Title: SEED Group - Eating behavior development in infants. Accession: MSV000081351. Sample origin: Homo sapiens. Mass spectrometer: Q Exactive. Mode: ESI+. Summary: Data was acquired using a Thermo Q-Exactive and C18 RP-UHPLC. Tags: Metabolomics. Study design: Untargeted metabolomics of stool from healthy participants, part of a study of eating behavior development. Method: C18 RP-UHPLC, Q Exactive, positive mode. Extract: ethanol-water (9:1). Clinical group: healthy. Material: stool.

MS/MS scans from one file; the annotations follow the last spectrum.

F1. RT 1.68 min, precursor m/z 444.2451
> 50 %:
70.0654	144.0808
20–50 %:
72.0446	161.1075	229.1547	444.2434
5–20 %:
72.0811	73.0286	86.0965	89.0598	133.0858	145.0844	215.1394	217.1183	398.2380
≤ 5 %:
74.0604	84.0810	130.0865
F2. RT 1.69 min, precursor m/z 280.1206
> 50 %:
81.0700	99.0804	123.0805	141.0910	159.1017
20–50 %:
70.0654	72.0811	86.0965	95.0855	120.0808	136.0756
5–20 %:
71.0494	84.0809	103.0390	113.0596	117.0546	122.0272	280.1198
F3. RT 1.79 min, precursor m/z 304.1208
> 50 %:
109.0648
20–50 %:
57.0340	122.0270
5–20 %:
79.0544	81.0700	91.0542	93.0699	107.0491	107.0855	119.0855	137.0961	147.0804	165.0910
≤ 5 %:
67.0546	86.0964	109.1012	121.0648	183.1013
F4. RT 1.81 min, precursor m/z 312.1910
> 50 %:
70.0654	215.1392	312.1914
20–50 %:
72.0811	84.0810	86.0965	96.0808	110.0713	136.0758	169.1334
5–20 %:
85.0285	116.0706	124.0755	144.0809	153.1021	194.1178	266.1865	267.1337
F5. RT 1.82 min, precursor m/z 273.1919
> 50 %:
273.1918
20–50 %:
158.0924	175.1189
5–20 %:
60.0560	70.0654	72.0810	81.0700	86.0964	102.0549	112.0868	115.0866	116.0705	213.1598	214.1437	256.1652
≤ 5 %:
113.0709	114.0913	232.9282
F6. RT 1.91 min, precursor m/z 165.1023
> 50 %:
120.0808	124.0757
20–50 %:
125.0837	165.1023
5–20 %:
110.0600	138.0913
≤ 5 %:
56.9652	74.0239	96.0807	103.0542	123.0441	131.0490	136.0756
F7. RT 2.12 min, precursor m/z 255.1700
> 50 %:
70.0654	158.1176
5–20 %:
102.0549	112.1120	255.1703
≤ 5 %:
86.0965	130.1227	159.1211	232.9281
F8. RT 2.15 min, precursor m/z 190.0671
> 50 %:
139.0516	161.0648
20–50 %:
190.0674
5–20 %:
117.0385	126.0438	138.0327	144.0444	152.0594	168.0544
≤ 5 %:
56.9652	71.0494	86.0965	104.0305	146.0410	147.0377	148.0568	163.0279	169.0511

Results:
F1 (444.2451): Likely formula C19H33N5O7 ([M+H]+, ion C19H34N5O7+).
Fragment ions: 70.0654 C4H8N+; 72.0446 C3H6NO+; 72.0811 C4H10N+; 73.0286 C3H5O2+; 74.0604 C3H8NO+; 84.0810 C5H10N+; 86.0965 C5H12N+; 89.0598 C4H9O2+; 130.0865 C6H12NO2+; 133.0858 C6H13O3+; 144.0808 C10H10N+; 161.1075 C10H13N2+; 215.1394 C10H19N2O3+; 217.1183 C9H17N2O4+; 229.1547 C11H21N2O3+; 398.2380 C18H32N5O5+; 444.2434 C19H34N5O7+ precursor
F2 (280.1206): Ion formula probably C11H22NO5S+.
Possible structures for C11H21NO5S [M+H]+ (probability): CCCC(O)CC(CC(=O)O)SCC(N)C(=O)O (in silico): 0.08; CCCCC(O)C(CC(=O)O)SCC(N)C(=O)O (in silico): 0.03; not listed: 0.89
Fragment ions: 70.0654 C4H8N+; 71.0494 C4H7O+; 72.0811 C4H10N+; 81.0700 C6H9+; 84.0809 C5H10N+; 86.0965 C5H12N+; 95.0855 C7H11+; 99.0804 C6H11O+; 103.0390 C4H7O3+; 113.0596 C6H9O2+; 117.0546 C5H9O3+; 120.0808 C8H10N+; 122.0272 C3H8NO2S+; 123.0805 C8H11O+; 136.0756 C8H10NO+; 141.0910 C8H13O2+; 159.1017 C8H15O3+; 280.1198 C11H22NO5S+ precursor
F3 (304.1208): Likely formula C13H21NO5S ([M+H]+, ion C13H22NO5S+).
Fragment ions: 57.0340 C3H5O+; 67.0546 C5H7+; 79.0544 C6H7+; 81.0700 C6H9+; 91.0542 C7H7+; 93.0699 C7H9+; 107.0491 C7H7O+; 107.0855 C8H11+; 109.0648 C7H9O+; 119.0855 C9H11+; 122.0270 C3H8NO2S+; 137.0961 C9H13O+; 147.0804 C10H11O+; 165.0910 C10H13O2+; 183.1013 C10H15O3+
F4 (312.1910): Ion formula probably C15H26N3O4+.
Fragment ions: 70.0654 C4H8N+; 72.0811 C4H10N+; 84.0810 C5H10N+; 85.0285 C4H5O2+; 86.0965 C5H12N+; 96.0808 C6H10N+; 110.0713 C5H8N3+; 116.0706 C5H10NO2+; 124.0755 C7H10NO+; 136.0758 C8H10NO+; 144.0809 C10H10N+; 153.1021 C8H13N2O+; 169.1334 C9H17N2O+; 194.1178 C11H16NO2+; 215.1392 C10H19N2O3+; 266.1865 C14H24N3O2+; 267.1337 C13H19N2O4+; 312.1914 C15H26N3O4+ precursor
F5 (273.1919): Formula C12H24N4O3, ion [M+H]+. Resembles Arg-C6:0 (CCCCCC(=O)NC(CCCNC(=N)N)C(=O)O) but not peak for peak; possibly an isomer.
Fragment ions: 86.0964 C5H12N+; 112.0868 C5H10N3+; 113.0709 C5H9N2O+; 115.0866 C5H11N2O+; 116.0705 C5H10NO2+; 158.0924 C6H12N3O2+; 175.1189 C6H15N4O2+; 213.1598 C11H21N2O2+; 214.1437 C11H20NO3+; 256.1652 C12H22N3O3+; 273.1918 C12H25N4O3+ precursor
F6 (165.1023): Ion formula C9H13N2O+; adduct and structure open.
Fragment ions: 110.0600 C6H8NO+; 120.0808 C8H10N+; 124.0757 C7H10NO+; 138.0913 C8H12NO+; 165.1023 C9H13N2O+ precursor
F7 (255.1700): Likely formula C13H22N2O3 ([M+H]+, ion C13H23N2O3+). Likely class: Carboxylic acids and derivatives.
Fragment ions: 70.0654 C4H8N+; 86.0965 C5H12N+; 102.0549 C4H8NO2+; 112.1120 C7H14N+; 158.1176 C8H16NO2+; 255.1703 C13H23N2O3+ precursor
F8 (190.0671): Unknown.
